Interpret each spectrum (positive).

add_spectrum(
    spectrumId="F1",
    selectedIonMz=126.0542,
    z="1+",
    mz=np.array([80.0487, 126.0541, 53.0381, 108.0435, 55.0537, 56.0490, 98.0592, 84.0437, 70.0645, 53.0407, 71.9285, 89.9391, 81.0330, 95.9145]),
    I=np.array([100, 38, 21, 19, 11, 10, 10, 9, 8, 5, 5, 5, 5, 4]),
    annotation=["C5H6N+ (CH2O2 lost)", "C6H8NO2+ (precursor)", "C4H5+ (C2H3NO2 lost)", "C6H6NO+ (H2O lost)", "C4H7+ (C2HNO2 lost)", "C3H6N+ (C3H2O2 lost)", "C5H8NO+ (CO lost)", "C4H6NO+ (C2H2O lost)", "C4H8N+ (C2O2 lost)", "", "", "", "C5H5O+ (CH3NO lost)", ""]
)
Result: Likely formula C6H7NO2 ([M+H]+, ion C6H8NO2+). Retention 0.9 min.
Structure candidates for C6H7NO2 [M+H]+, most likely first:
4-Aminocatechol, Nc1ccc(O)c(O)c1 11%
4-iminocyclohexa-1,5-diene-1,3-diol, N=C1C=CC(O)=CC1O 4%
3-aminobenzene-1,2-diol, Nc1cccc(O)c1O 3%
not listed 82%

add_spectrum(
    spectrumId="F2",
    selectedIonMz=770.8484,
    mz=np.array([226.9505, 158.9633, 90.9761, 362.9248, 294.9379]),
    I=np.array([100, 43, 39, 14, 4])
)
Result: No confident match or formula. Retention 0.9 min.

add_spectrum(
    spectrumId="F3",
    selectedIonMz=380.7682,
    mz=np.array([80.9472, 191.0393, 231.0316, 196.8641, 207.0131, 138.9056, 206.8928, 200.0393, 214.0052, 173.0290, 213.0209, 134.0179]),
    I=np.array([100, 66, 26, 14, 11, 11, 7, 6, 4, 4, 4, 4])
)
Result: Unassigned. Retention 1.0 min.

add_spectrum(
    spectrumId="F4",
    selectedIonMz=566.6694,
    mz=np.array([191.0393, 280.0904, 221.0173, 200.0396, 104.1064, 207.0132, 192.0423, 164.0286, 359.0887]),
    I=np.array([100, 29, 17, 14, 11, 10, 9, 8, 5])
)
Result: Unknown. Retention 1.0 min.

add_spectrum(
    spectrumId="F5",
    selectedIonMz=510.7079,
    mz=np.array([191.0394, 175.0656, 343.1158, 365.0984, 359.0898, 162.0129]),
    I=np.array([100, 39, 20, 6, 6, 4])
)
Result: Not annotated. Retention 1.0 min.

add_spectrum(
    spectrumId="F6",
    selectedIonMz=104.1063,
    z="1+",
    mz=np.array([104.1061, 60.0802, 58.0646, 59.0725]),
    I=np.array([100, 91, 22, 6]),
    annotation=["C5H14NO+ (precursor)", "C3H10N+ (C2H4O lost)", "C3H8N+ (C2H6O lost)", ""]
)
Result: Ion formula C5H14NO+; adduct and structure open. Likely class: Organonitrogen compounds. Possibly formed in the source. Retention 1.0 min.

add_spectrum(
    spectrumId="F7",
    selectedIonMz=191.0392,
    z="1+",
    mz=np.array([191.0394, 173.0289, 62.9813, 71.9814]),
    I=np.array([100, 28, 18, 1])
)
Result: Not annotated. Retention 1.0 min.

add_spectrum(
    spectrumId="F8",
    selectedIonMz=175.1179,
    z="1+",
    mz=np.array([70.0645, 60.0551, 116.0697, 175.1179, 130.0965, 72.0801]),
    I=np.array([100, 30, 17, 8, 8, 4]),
    annotation=["C4H8N+ (C2H7N3O2 lost)", "", "C5H10NO2+ (piece *CCCC(N)C(=O)O)", "C6H15N4O2+ (precursor)", "C5H12N3O+ (CH3NO lost)", "C4H10N+ (C2H5N3O2 lost)"]
)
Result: Level 2: Arginine | C6H14N4O2 | [M+H]+ | NC(N)=NCCCC(N)C(=O)O. (Organic acids and derivatives / Carboxylic acids and derivatives). Retention 1.0 min.

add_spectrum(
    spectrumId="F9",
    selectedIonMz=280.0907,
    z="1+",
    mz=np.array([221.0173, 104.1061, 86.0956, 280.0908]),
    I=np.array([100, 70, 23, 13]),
    annotation=["C5H11NaO6P+ (piece *CCOP(=O)([O-])OCC(O)CO)", "C5H14NO+ choline", "C5H12N+ (C3H8NaO6P lost)", "C8H20NNaO6P+ (precursor)"]
)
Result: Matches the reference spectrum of Glycero-3-phosphocholine. Formula C8H20NO6P, ion [M+Na]+, structure C[N+](C)(C)CCOP(=O)([O-])OCC(O)CO. Belongs to Lipids and lipid-like molecules > Glycerophospholipids. May be an in-source fragment of F4. Retention 1.0 min.

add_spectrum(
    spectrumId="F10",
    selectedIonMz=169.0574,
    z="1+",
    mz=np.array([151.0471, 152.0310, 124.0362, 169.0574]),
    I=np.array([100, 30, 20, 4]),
    annotation=["C5H8N2NaO2+ (H2O lost)", "C5H7NNaO3+ (NH3 lost)", "C4H7NNaO2+ (CH3NO lost)", "C5H10N2NaO3+ (precursor)"]
)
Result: Best structure, with high confidence: Glutamine, NC(=O)CCC(N)C(=O)O (C5H10N2O3, [M+Na]+). Likely class: Carboxylic acids and derivatives. Retention 1.0 min.
Structure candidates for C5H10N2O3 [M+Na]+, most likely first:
Glutamine, NC(=O)CCC(N)C(=O)O 93%
not listed 7%

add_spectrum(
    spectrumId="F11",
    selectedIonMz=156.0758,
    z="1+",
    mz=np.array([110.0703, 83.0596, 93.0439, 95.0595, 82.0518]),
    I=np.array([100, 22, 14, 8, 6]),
    annotation=["C5H8N3+ histidine immonium", "C4H7N2+ (piece *Cc1cnc[nH]1)", "C5H5N2+ (CH5NO2 lost)", "C5H7N2+ (CH3NO2 lost)", ""]
)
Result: Putatively histidine (C6H9N3O2, [M+H]+): NC(Cc1cnc[nH]1)C(=O)O. Belongs to Carboxylic acids and derivatives. Retention 1.0 min.

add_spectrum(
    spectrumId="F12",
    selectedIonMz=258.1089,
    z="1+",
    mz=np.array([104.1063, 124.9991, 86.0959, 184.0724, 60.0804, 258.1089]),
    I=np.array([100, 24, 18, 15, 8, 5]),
    annotation=["C5H14NO+ (C3H7O5P lost)", "C2H6O4P+ (C6H15NO2 lost)", "C5H12N+ (C3H9O6P lost)", "C5H15NO4P+ (C3H6O2 lost)", "C3H10N+ (C5H11O6P lost)", "C8H21NO6P+ (precursor)"]
)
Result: Putatively Glycero-3-phosphocholine (C8H20NO6P, [M+H]+): C[N+](C)(C)CCOP(=O)([O-])OCC(O)CO Regioisomers cannot be ruled out by MS2. Belongs to Glycerophospholipids. Retention 1.0 min.

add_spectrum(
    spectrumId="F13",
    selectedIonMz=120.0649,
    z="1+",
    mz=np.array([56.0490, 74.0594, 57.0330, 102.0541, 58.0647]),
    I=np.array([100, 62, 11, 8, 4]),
    annotation=["C3H6N+ (CH2O2 + H2O lost)", "C3H8NO+ (CH2O2 lost)", "C3H5O+ (CH5NO2 lost)", "C4H8NO2+ (H2O lost)", "C3H8N+ (CH2O3 lost)"]
)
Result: Likely formula C4H9NO3 ([M+H]+, ion C4H10NO3+). Likely class: Carboxylic acids and derivatives. Retention 1.0 min.
Structure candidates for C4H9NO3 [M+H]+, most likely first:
threonine, CC(O)C(N)C(=O)O 16%
not listed 84%

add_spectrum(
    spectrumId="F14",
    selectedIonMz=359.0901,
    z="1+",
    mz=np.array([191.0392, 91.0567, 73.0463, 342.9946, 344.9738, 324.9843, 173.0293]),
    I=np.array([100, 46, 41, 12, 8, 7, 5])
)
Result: Not annotated. Retention 1.0 min.

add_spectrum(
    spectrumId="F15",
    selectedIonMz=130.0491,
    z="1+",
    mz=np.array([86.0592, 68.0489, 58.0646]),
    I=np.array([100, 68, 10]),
    annotation=["C4H8NO+ (CO2 lost)", "C4H6N+ (CH2O3 lost)", "C3H8N+ (C2O3 lost)"]
)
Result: Ion formula C5H8NO3+; adduct and structure open. Retention 1.0 min.

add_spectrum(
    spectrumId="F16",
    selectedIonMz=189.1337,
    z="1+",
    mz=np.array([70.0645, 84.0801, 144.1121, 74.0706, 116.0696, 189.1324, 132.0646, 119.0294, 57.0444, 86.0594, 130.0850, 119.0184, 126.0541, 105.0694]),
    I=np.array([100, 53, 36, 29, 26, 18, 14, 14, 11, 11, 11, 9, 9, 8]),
    annotation=["C4H8N+ (C3H9N3O2 lost)", "C5H10N+ (C2H7N3O2 lost)", "C6H14N3O+ (CH3NO lost)", "", "C5H10NO2+ (C2H7N3 lost)", "C7H17N4O2+ (precursor)", "", "", "C2H5N2+ (C5H12N2O2 lost)", "C4H8NO+ (C3H9N3O lost)", "C6H12NO2+ (CH5N3 lost)", "", "", ""]
)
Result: Ion formula C7H17N4O2+; adduct and structure open. Likely class: Carboxylic acids and derivatives. Retention 1.0 min.

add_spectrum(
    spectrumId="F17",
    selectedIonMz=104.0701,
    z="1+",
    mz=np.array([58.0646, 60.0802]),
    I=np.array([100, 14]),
    annotation=["C3H8N+ (CH2O2 lost)", "C3H10N+ (CO2 lost)"]
)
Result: Likely formula C4H9NO2 ([M+H]+, ion C4H10NO2+). Likely class: Carboxylic acids and derivatives. Retention 1.1 min.
Structure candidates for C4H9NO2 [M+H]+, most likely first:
2-aminobutyric acid, CCC(N)C(=O)O 28%
Dimethylglycine, CN(C)CC(=O)O 4%
N-Ethylglycine, CCNCC(=O)O 3%
not listed 65%

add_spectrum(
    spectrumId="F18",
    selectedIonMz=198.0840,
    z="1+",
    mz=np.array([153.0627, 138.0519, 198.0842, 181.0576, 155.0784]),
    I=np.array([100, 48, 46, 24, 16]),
    annotation=["C5H10N2NaO2+ (CH3NO lost)", "C5H9NNaO2+ (CH4N2O lost)", "C6H13N3NaO3+ (precursor)", "C6H10N2NaO3+ (NH3 lost)", "C5H12N2NaO2+ (HNCO lost)"]
)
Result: Citrulline, C6H13N3O3, [M+Na]+, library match (level 2). SMILES NC(=O)NCCCC(N)C(=O)O. Compound class: Carboxylic acids and derivatives. Retention 1.1 min.

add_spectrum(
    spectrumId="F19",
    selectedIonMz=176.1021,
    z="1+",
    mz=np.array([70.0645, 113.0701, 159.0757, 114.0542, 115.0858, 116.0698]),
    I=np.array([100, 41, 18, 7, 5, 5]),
    annotation=["C4H8N+ (C2H6N2O3 lost)", "C5H9N2O+ (CH5NO2 lost)", "C6H11N2O3+ (NH3 lost)", "C5H8NO2+ (CH6N2O lost)", "C5H11N2O+ (CH3NO2 lost)", "C5H10NO2+ (piece *CCCC(N)C(=O)O)"]
)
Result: [M+H]+ of Citrulline (C6H13N3O3); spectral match. C(CCC(N)C(=O)O)NC(N)=O. Class: Organic acids and derivatives > Carboxylic acids and derivatives. Retention 1.1 min.

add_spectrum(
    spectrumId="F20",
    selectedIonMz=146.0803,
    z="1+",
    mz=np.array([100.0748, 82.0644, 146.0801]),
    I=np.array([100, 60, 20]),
    annotation=["C5H10NO+ (CH2O2 lost)", "C5H8N+ (CH2O2 + H2O lost)", "C6H12NO3+ (precursor)"]
)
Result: Ion formula C6H12NO3+; adduct and structure open. Likely class: Carboxylic acids and derivatives. Retention 1.1 min.

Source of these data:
Sample origin: Homo sapiens
Instrument: Orbitrap Fusion Lumos
Material: plasma (NIST SRM 1950)
Extract: cold ethanol protein precipitation
Method: C18 HSS T3, positive mode
Data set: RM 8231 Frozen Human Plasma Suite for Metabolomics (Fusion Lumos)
